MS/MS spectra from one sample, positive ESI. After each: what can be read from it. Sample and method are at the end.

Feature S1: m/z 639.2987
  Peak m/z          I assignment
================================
  119.0847         12   C9H11+
  241.1987         12 C15H29S+
  399.2063         12
  459.2316         11
  519.2531         12 C33H32FN4O+
  520.2546         15
  579.2654         16
  580.2747         15
  637.2880         15
  639.3034        100 C35H40FN8OS+ precursor
Identity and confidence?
Formula C35H39FN8OS ([M+H]+), rings plus double bonds: 20. No structure assigned. RT = 321 s

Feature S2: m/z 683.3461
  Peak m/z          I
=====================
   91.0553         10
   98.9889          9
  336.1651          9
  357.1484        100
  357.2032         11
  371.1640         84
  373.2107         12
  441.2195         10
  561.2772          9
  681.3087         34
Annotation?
No annotation. RT = 328 s

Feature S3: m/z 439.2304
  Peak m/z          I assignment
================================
   95.0869          2
  121.1002          3   C9H13+
  177.1616          7
  259.1654          4 C15H24NaO2+
  319.1837          5
  377.2424          2
  379.2071         13 C19H32NaO6+ loss of C2H4O2
  437.1896          2
  437.2516          6
  439.2305        100 C21H36NaO8+ precursor
Annotation?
C21H36NaO8+; most likely C21H36O8 as [M+Na]+. No structure assigned. Likely class: Carboxylic acids and derivatives. RT = 342 s

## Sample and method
Source: Homo sapiens
MS platform: maXis impact HD
Study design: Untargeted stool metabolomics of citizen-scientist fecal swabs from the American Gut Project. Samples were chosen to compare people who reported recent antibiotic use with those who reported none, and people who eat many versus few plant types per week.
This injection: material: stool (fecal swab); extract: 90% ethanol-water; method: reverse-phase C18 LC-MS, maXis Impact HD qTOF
Title: American Gut Phase 1 - Metabolomics
Accession: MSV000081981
